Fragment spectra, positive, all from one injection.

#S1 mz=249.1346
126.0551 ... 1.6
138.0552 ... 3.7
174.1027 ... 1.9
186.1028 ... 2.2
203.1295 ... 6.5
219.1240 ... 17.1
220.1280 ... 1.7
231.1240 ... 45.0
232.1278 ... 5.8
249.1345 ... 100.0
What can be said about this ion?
C12H17N4O2+; most likely C12H16N4O2 as [M+H]+. No structure assigned. Estimated probability 0.78. tR 21 s.
Fragment ions: 138.0552 C7H8NO2+; 174.1027 C10H12N3+ loss of C2H5NO2; 186.1028 C11H12N3+ loss of CH5NO2; 203.1295 C11H15N4+ loss of CH2O2; 219.1240 C11H15N4O+ loss of CH2O; 231.1240 C12H15N4O+ loss of H2O; 249.1345 C12H17N4O2+ (precursor)

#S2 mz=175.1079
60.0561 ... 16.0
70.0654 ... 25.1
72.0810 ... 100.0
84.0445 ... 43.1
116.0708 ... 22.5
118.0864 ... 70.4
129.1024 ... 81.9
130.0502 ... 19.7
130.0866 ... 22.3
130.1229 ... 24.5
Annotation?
Ion formula C7H15N2O3+; adduct and structure open. Estimated probability 1.00. tR 22 s.
Fragment ions: 70.0654 C4H8N+; 72.0810 C4H10N+; 84.0445 C4H6NO+ loss of C3H9NO2; 116.0708 C5H10NO2+ loss of C2H5NO; 118.0864 C5H12NO2+ loss of C2H3NO; 129.1024 C6H13N2O+ loss of CH2O2; 130.0502 C5H8NO3+ loss of C2H7N; 130.0866 C6H12NO2+ loss of CH3NO

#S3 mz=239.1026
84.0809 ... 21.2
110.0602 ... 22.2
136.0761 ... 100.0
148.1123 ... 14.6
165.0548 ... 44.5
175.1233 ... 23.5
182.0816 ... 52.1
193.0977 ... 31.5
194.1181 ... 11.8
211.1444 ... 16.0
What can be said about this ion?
Level 3: C11H14N2O4 | [M+H]+ | Gly-Tyr or isomer | NCC(O)=NC(Cc1ccc(O)cc1)C(=O)O. tR 27 s.
Fragment ions: 84.0809 C5H10N+; 136.0761 C8H10NO+; 165.0548 C9H9O3+ loss of C2H6N2O; 182.0816 C9H12NO3+ loss of C2H3NO; 193.0977 C10H13N2O2+ loss of CH2O2

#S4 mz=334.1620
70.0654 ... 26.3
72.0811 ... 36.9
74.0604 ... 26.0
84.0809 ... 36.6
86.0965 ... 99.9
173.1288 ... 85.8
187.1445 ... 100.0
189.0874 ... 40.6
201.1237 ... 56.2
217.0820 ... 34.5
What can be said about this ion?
C13H24N3O7+; most likely C13H23N3O7 as [M+H]+. No structure assigned. Estimated probability 0.99. tR 28 s.
Fragment ions: 70.0654 C4H8N+; 72.0811 C4H10N+; 74.0604 C3H8NO+; 84.0809 C5H10N+; 86.0965 C5H12N+; 173.1288 C8H17N2O2+; 187.1445 C9H19N2O2+; 189.0874 C7H13N2O4+; 201.1237 C9H17N2O3+; 217.0820 C8H13N2O5+

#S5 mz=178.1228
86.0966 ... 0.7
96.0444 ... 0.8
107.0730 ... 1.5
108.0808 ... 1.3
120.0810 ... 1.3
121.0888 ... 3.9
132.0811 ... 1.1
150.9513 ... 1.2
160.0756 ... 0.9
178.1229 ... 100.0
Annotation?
Ion formula C11H16NO+; adduct and structure open. Estimated probability 0.98. tR 28 s.
Fragment ions: 86.0966 C5H12N+ loss of C6H4O; 96.0444 C5H6NO+ loss of C6H10; 107.0730 C7H9N+•; 108.0808 C7H10N+ loss of C4H6O; 120.0810 C8H10N+ loss of C3H6O; 121.0888 C8H11N+•; 132.0811 C9H10N+ loss of C2H6O; 178.1229 C11H16NO+ (precursor)

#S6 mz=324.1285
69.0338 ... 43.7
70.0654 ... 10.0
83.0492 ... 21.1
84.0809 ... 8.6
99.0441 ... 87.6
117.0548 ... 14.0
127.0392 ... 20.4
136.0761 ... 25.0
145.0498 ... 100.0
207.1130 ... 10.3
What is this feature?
Ion formula C12H22NO9+; adduct and structure open. Estimated probability 0.93. tR 28 s.
Fragment ions: 69.0338 C4H5O+; 83.0492 C5H7O+; 99.0441 C5H7O2+; 117.0548 C5H9O3+; 127.0392 C6H7O3+; 145.0498 C6H9O4+

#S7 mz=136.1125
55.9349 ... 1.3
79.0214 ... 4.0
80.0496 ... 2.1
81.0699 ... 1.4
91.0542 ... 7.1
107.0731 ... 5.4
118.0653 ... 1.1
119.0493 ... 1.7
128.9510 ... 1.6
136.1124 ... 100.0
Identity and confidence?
Ion formula C9H14N+; adduct and structure open. Estimated probability 0.97. tR 31 s.
Fragment ions: 80.0496 C5H6N+ loss of C4H8; 81.0699 C6H9+ loss of C3H5N; 91.0542 C7H7+ loss of C2H7N; 107.0731 C7H9N+•; 136.1124 C9H14N+ (precursor)

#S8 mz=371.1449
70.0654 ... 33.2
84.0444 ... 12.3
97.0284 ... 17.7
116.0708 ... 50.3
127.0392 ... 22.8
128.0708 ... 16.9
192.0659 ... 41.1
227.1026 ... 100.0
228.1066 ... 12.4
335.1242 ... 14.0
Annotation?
Ion formula C16H23N2O8+; adduct and structure open. Estimated probability 1.00. tR 32 s.
Fragment ions: 70.0654 C4H8N+; 84.0444 C4H6NO+; 97.0284 C5H5O2+; 116.0708 C5H10NO2+; 127.0392 C6H7O3+; 128.0708 C6H10NO2+; 192.0659 C10H10NO3+; 227.1026 C10H15N2O4+; 335.1242 C16H19N2O6+ loss of 2 H2O

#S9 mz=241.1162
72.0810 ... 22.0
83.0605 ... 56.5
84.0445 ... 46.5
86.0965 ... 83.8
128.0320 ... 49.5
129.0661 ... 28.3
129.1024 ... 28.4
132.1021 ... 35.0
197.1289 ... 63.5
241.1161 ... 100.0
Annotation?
C9H18N2NaO4+; most likely C9H18N2O4 as [M+Na]+. No structure assigned. Estimated probability 0.93. tR 33 s.
Fragment ions: 72.0810 C4H10N+; 83.0605 C4H7N2+; 84.0445 C4H6NO+; 86.0965 C5H12N+; 128.0320 C3H7NNaO3+; 129.0661 C5H9N2O2+; 129.1024 C6H13N2O+; 132.1021 C6H14NO2+; 241.1161 C9H18N2NaO4+ (precursor)

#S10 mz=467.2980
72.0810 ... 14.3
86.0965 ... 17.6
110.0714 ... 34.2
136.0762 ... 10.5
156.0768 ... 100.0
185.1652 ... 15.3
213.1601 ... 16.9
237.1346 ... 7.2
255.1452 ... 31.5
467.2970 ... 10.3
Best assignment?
Ion formula C22H39N6O5+; adduct and structure open. Estimated probability 0.99. tR 36 s.
Fragment ions: 72.0810 C4H10N+; 86.0965 C5H12N+; 110.0714 C5H8N3+; 136.0762 C8H10NO+; 156.0768 C6H10N3O2+; 185.1652 C10H21N2O+; 213.1601 C11H21N2O2+; 237.1346 C11H17N4O2+; 255.1452 C11H19N4O3+; 467.2970 C22H39N6O5+ (precursor)

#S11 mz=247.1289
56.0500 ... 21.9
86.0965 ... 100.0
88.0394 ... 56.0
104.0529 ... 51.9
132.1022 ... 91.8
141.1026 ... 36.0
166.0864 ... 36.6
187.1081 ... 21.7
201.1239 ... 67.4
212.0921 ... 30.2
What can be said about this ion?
[M+H]+, C10H18N2O5, CC(C)CC(NC(=O)C(N)CC(=O)O)C(=O)O, aspartylleucine [level 2] No standard was run, so an isomer is possible. tR 39 s.
Fragment ions: 56.0500 C3H6N+; 86.0965 C5H12N+; 88.0394 C3H6NO2+; 132.1022 C6H14NO2+; 141.1026 C7H13N2O+; 166.0864 C9H12NO2+ loss of CH7NO3; 187.1081 C8H15N2O3+ loss of C2H4O2; 201.1239 C9H17N2O3+ loss of CH2O2; 212.0921 C10H14NO4+ loss of H2O + NH3

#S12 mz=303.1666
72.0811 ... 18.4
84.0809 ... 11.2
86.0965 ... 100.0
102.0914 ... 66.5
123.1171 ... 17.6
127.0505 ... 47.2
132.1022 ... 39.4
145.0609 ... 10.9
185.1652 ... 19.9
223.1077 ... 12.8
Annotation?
C12H23N4O5+; most likely C12H22N4O5 as [M+H]+. No structure assigned. Estimated probability 0.97. tR 42 s.
Structure candidates for C12H22N4O5 [M+H]+, most likely first: Asn-Gly-Ile, CCC(C)C(NC(=O)CNC(=O)C(N)CC(N)=O)C(=O)O 11%; Asn-Gly-Leu, CC(C)CC(NC(=O)CNC(=O)C(N)CC(N)=O)C(=O)O 6%; none of these 83%
Fragment ions: 72.0811 C4H10N+; 84.0809 C5H10N+; 86.0965 C5H12N+; 102.0914 C5H12NO+; 123.1171 C9H15+; 127.0505 C5H7N2O2+; 132.1022 C6H14NO2+; 145.0609 C5H9N2O3+; 185.1652 C10H21N2O+; 223.1077 C11H15N2O3+ loss of CH8N2O2

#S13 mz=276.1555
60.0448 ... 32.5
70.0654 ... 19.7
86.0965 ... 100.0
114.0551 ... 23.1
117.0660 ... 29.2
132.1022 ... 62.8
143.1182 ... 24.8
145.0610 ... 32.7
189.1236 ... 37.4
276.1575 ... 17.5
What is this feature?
C11H22N3O5+; most likely C11H21N3O5 as [M+H]+. No structure assigned. Estimated probability 0.95. tR 46 s.
Structure candidates for C11H21N3O5 [M+H]+, most likely first: Ser-Gly-Leu, CC(C)CC(NC(=O)CNC(=O)C(N)CO)C(=O)O 45%; Ser-Gly-Ile, CCC(C)C(NC(=O)CNC(=O)C(N)CO)C(=O)O 5%; none of these 50%
Fragment ions: 60.0448 C2H6NO+; 70.0654 C4H8N+; 86.0965 C5H12N+; 114.0551 C5H8NO2+; 117.0660 C4H9N2O2+; 132.1022 C6H14NO2+; 143.1182 C7H15N2O+; 145.0610 C5H9N2O3+; 189.1236 C8H17N2O3+ loss of C3H5NO2; 276.1575 C11H22N3O5+ (precursor)

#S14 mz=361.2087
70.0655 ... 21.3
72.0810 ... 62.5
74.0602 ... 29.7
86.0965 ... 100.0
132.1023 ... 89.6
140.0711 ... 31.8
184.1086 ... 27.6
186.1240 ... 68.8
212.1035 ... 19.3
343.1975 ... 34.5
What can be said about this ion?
C15H29N4O6+; most likely C15H28N4O6 as [M+H]+. No structure assigned. Estimated probability 0.96. tR 53 s.
Fragment ions: 70.0655 C4H8N+; 72.0810 C4H10N+; 74.0602 C3H8NO+; 86.0965 C5H12N+; 132.1023 C6H14NO2+; 140.0711 C7H10NO2+; 184.1086 C8H14N3O2+; 186.1240 C8H16N3O2+; 212.1035 C9H14N3O3+; 343.1975 C15H27N4O5+ loss of H2O

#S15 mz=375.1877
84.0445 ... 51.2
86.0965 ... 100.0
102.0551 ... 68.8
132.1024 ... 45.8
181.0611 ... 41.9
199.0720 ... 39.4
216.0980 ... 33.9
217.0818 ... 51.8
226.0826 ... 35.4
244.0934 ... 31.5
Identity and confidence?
C15H27N4O7+; most likely C15H26N4O7 as [M+H]+. No structure assigned. Estimated probability 0.99. tR 54 s.
Structure candidates for C15H26N4O7 [M+H]+, most likely first: Asn-Glu-Ile, CCC(C)C(NC(=O)C(CCC(=O)O)NC(=O)C(N)CC(N)=O)C(=O)O 9%; Asn-Glu-Leu, CC(C)CC(NC(=O)C(CCC(=O)O)NC(=O)C(N)CC(N)=O)C(=O)O 6%; none of these 85%
Fragment ions: 84.0445 C4H6NO+; 86.0965 C5H12N+; 102.0551 C4H8NO2+; 132.1024 C6H14NO2+; 181.0611 C8H9N2O3+; 199.0720 C8H11N2O4+; 216.0980 C8H14N3O4+; 217.0818 C8H13N2O5+; 226.0826 C9H12N3O4+; 244.0934 C9H14N3O5+

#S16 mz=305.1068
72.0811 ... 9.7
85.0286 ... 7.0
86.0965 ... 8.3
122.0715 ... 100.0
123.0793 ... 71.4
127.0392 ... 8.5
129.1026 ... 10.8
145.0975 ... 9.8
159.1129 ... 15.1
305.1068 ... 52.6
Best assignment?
Ion formula C14H17N4O2S+; adduct and structure open. Estimated probability 0.96. tR 55 s.
Structure candidates for C14H17N4O2S [M]+, most likely first: Cc1ncc(C[n+]2csc(CCOC=C=O)c2C)c(N)n1 (in silico) 9%; CC(=O)Nc1nc(C)ncc1C[n+]1csc(CC=O)c1C (in silico) 9%; none of these 82%
Fragment ions: 72.0811 C4H10N+; 85.0286 C4H5O2+; 86.0965 C5H12N+; 122.0715 C6H8N3+; 123.0793 C6H9N3+•; 129.1026 C6H13N2O+; 145.0975 C6H13N2O2+; 305.1068 C14H17N4O2S+ (precursor)

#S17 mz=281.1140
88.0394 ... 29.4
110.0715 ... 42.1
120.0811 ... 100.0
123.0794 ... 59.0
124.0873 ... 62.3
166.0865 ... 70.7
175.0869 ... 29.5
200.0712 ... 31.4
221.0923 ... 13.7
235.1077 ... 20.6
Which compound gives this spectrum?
C13H17N2O5+; most likely C13H16N2O5 as [M+H]+. No structure assigned. Estimated probability 0.90. tR 63 s.
Structure candidates for C13H16N2O5 [M+H]+, most likely first: beta-aspartyl-phenylalanine, NC(CC(=O)NC(Cc1ccccc1)C(=O)O)C(=O)O 10%; Asp-Phe, NC(CC(=O)O)C(=O)NC(Cc1ccccc1)C(=O)O 4%; none of these 86%
Fragment ions: 88.0394 C3H6NO2+; 120.0811 C8H10N+; 166.0865 C9H12NO2+; 175.0869 C10H11N2O+; 200.0712 C12H10NO2+ loss of CH7NO3; 221.0923 C11H13N2O3+ loss of C2H4O2; 235.1077 C12H15N2O3+ loss of CH2O2

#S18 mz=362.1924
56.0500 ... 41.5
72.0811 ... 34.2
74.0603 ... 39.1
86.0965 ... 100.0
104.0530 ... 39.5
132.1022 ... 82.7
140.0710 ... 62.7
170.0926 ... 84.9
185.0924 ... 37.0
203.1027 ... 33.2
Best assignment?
C15H28N3O7+; most likely C15H27N3O7 as [M+H]+. No structure assigned. Estimated probability 1.00. tR 65 s.
Structure candidates for C15H27N3O7 [M+H]+, most likely first: Thr-Glu-Ile, CCC(C)C(NC(=O)C(CCC(=O)O)NC(=O)C(N)C(C)O)C(=O)O 6%; Glu-Thr-Leu, CC(C)CC(NC(=O)C(NC(=O)C(N)CCC(=O)O)C(C)O)C(=O)O 4%; Glu-Thr-Ile, CCC(C)C(NC(=O)C(NC(=O)C(N)CCC(=O)O)C(C)O)C(=O)O 4%; none of these 86%
Fragment ions: 56.0500 C3H6N+; 72.0811 C4H10N+; 74.0603 C3H8NO+; 86.0965 C5H12N+; 132.1022 C6H14NO2+; 140.0710 C7H10NO2+; 170.0926 C7H12N3O2+; 185.0924 C8H13N2O3+; 203.1027 C8H15N2O4+

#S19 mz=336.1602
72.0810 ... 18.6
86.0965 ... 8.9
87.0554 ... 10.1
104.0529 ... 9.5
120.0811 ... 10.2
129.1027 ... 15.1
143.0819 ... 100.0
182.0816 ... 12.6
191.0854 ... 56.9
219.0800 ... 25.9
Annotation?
C13H26N3O5S+; most likely C13H25N3O5S as [M+H]+. No structure assigned. Estimated probability 0.94. tR 68 s.
Structure candidates for C13H25N3O5S [M+H]+, most likely first: Ser-Met-Val, CSCCC(NC(=O)C(N)CO)C(=O)NC(C(=O)O)C(C)C 42%; none of these 58%
Fragment ions: 72.0810 C4H10N+; 86.0965 C5H12N+; 87.0554 C3H7N2O+; 104.0529 C4H10NS+; 120.0811 C8H10N+; 129.1027 C6H13N2O+; 143.0819 C6H11N2O2+; 182.0816 C9H12NO3+; 191.0854 C7H15N2O2S+; 219.0800 C8H15N2O3S+

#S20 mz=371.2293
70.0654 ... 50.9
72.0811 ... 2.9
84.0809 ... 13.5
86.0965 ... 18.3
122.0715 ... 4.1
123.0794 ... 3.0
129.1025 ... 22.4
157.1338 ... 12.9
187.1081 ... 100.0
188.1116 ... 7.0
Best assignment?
C17H31N4O5+; most likely C17H30N4O5 as [M+H]+. No structure assigned. Estimated probability 0.99. tR 82 s.
Fragment ions: 70.0654 C4H8N+; 84.0809 C5H10N+; 86.0965 C5H12N+; 122.0715 C6H8N3+; 129.1025 C6H13N2O+; 157.1338 C8H17N2O+; 187.1081 C8H15N2O3+

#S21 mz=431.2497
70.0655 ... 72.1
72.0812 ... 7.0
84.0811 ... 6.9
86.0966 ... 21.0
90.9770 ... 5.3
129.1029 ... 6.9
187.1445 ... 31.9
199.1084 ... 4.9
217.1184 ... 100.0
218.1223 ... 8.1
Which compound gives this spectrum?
C19H35N4O7+; most likely C19H34N4O7 as [M+H]+. No structure assigned. Class: Polypeptides. Estimated probability 0.98. tR 91 s.
Structure candidates for C19H34N4O7 [M+H]+, most likely first: CCC(C)C(N)C(=O)NC(C(=O)N1CCCC1C(=O)NC(C(=O)O)C(C)O)C(C)O (in silico) 20%; none of these 80%
Fragment ions: 70.0655 C4H8N+; 72.0812 C4H10N+; 84.0811 C5H10N+; 86.0966 C5H12N+; 129.1029 C6H13N2O+; 187.1445 C9H19N2O2+; 199.1084 C9H15N2O3+; 217.1184 C9H17N2O4+

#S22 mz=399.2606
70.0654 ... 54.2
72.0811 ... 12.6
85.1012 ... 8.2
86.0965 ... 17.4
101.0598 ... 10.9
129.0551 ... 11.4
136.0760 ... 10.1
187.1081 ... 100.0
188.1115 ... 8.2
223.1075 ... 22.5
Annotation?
C19H35N4O5+; most likely C19H34N4O5 as [M+H]+. No structure assigned. Estimated probability 0.93. tR 100 s.
Structure candidates for C19H34N4O5 [M+H]+, most likely first: CC(C)CC(N)C(=O)NC(C(=O)N1CCCC1C(=O)NC(C)C(=O)O)C(C)C (in silico) 6%; CCC(C)C(N)C(=O)NC(C(=O)N1CCCC1C(=O)NC(C)C(=O)O)C(C)C (in silico) 4%; CCC(C)C(NC(=O)C(N)C(C)C)C(=O)N1CCCC1C(=O)NC(C)C(=O)O (in silico) 4%; none of these 86%
Fragment ions: 70.0654 C4H8N+; 72.0811 C4H10N+; 85.1012 C6H13+; 86.0965 C5H12N+; 101.0598 C5H9O2+; 129.0551 C6H9O3+; 136.0760 C8H10NO+; 187.1081 C8H15N2O3+; 223.1075 C11H15N2O3+

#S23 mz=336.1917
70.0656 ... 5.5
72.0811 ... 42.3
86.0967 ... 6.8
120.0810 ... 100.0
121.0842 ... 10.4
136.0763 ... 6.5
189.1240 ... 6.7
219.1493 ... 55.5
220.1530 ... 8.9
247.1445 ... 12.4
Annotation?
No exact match. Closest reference: Phenylalanylvaline, CC(C)C(NC(=O)C(N)Cc1ccccc1)C(=O)O ([M+H]+ 265.1547), shifted by +71.0371 (+C3H5NO). So [M+H]+ of C17H25N3O4. The formula is firmer than the structure. tR 114 s.
Fragment ions: 70.0656 C4H8N+; 72.0811 C4H10N+; 86.0967 C5H12N+; 120.0810 C8H10N+; 189.1240 C8H17N2O3+; 219.1493 C13H19N2O+

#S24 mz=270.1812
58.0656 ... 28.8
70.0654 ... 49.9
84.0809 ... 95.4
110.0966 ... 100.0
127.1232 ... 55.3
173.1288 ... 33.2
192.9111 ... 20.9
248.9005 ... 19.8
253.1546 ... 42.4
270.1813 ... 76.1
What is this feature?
C13H24N3O3+; most likely C13H23N3O3 as [M+H]+. No structure assigned. Estimated probability 0.95. tR 116 s.
Fragment ions: 58.0656 C3H8N+; 70.0654 C4H8N+; 84.0809 C5H10N+; 110.0966 C7H12N+; 127.1232 C7H15N2+; 173.1288 C8H17N2O2+ loss of C5H7NO; 253.1546 C13H21N2O3+ loss of NH3; 270.1813 C13H24N3O3+ (precursor)

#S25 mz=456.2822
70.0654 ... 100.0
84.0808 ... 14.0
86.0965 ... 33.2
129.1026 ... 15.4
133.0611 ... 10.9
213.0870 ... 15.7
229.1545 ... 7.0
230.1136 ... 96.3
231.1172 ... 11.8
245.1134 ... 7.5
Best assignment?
C21H38N5O6+; most likely C21H37N5O6 as [M+H]+. No structure assigned. Estimated probability 0.98. tR 119 s.
Fragment ions: 70.0654 C4H8N+; 84.0808 C5H10N+; 86.0965 C5H12N+; 129.1026 C6H13N2O+; 133.0611 C4H9N2O3+; 213.0870 C9H13N2O4+; 229.1545 C11H21N2O3+; 230.1136 C9H16N3O4+; 245.1134 C10H17N2O5+

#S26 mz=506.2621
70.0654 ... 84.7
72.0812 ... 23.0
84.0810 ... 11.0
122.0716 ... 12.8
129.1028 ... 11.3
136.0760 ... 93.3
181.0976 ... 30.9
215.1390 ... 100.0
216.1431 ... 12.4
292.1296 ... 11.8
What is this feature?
C24H36N5O7+; most likely C24H35N5O7 as [M+H]+. No structure assigned. Estimated probability 0.95. tR 119 s.
Structure candidates for C24H35N5O7 [M+H]+, most likely first: CC(C)C(NC(=O)C1CCCN1C(=O)C(CCC(N)=O)NC(=O)C(N)Cc1ccc(O)cc1)C(=O)O (in silico) 20%; CC(C)C(NC(=O)C(CCC(N)=O)NC(=O)C(N)Cc1ccc(O)cc1)C(=O)N1CCCC1C(=O)O 4%; none of these 76%
Fragment ions: 70.0654 C4H8N+; 72.0812 C4H10N+; 84.0810 C5H10N+; 122.0716 C6H8N3+; 129.1028 C6H13N2O+; 136.0760 C8H10NO+; 181.0976 C9H13N2O2+; 215.1390 C10H19N2O3+; 292.1296 C14H18N3O4+

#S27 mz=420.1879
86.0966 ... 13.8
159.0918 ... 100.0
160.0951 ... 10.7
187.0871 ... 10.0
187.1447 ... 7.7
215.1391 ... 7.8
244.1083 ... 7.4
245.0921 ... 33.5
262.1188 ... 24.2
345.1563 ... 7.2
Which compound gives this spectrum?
C19H26N5O6+; most likely C19H25N5O6 as [M+H]+. No structure assigned. Estimated probability 0.97. tR 121 s.
Structure candidates for C19H25N5O6 [M+H]+, most likely first: CC(O)C(N)C(=O)NCC(=O)NC(Cc1c[nH]c2ccccc12)C(=O)NCC(=O)O (in silico) 8%; CC(O)C(NC(=O)CN)C(=O)NC(Cc1c[nH]c2ccccc12)C(=O)NCC(=O)O (in silico) 3%; none of these 89%
Fragment ions: 86.0966 C5H12N+; 159.0918 C10H11N2+; 187.0871 C11H11N2O+; 187.1447 C9H19N2O2+; 215.1391 C10H19N2O3+; 244.1083 C13H14N3O2+; 245.0921 C13H13N2O3+; 262.1188 C13H16N3O3+; 345.1563 C17H21N4O4+ loss of C2H5NO2

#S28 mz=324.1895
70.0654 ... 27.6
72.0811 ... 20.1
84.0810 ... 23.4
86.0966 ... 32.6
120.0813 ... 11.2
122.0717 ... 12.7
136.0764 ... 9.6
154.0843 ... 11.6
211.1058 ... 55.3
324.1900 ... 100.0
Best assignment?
C14H27N3NaO4+; most likely C14H27N3O4 as [M+Na]+. No structure assigned. Estimated probability 0.90. tR 124 s.
Fragment ions: 70.0654 C4H8N+; 72.0811 C4H10N+; 84.0810 C5H10N+; 86.0966 C5H12N+; 120.0813 C8H10N+; 122.0717 C6H8N3+; 136.0764 C8H10NO+; 154.0843 C6H13NNaO2+; 211.1058 C8H16N2NaO3+; 324.1900 C14H27N3NaO4+ (precursor)

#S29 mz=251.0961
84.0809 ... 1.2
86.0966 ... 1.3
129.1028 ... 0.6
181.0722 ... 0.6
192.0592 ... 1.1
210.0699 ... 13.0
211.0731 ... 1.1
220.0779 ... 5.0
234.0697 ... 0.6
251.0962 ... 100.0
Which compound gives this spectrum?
Ion formula C11H15N4OS+; adduct and structure open. Estimated probability 0.99. tR 125 s.
Fragment ions: 84.0809 C5H10N+; 86.0966 C5H12N+; 192.0592 C9H10N3S+ loss of C2H5NO; 210.0699 C9H12N3OS+ loss of C2H3N; 220.0779 C10H12N4S+•; 234.0697 C11H12N3OS+ loss of NH3; 251.0962 C11H15N4OS+ (precursor)

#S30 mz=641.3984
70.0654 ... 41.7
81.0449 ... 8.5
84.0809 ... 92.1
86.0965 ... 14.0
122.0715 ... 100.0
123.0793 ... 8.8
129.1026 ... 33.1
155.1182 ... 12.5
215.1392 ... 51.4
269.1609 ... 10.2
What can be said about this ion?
C29H53N8O8+; most likely C29H52N8O8 as [M+H]+. No structure assigned. Estimated probability 0.95. tR 127 s.
Fragment ions: 70.0654 C4H8N+; 81.0449 C4H5N2+; 84.0809 C5H10N+; 86.0965 C5H12N+; 122.0715 C6H8N3+; 129.1026 C6H13N2O+; 155.1182 C8H15N2O+; 215.1392 C10H19N2O3+; 269.1609 C12H21N4O3+

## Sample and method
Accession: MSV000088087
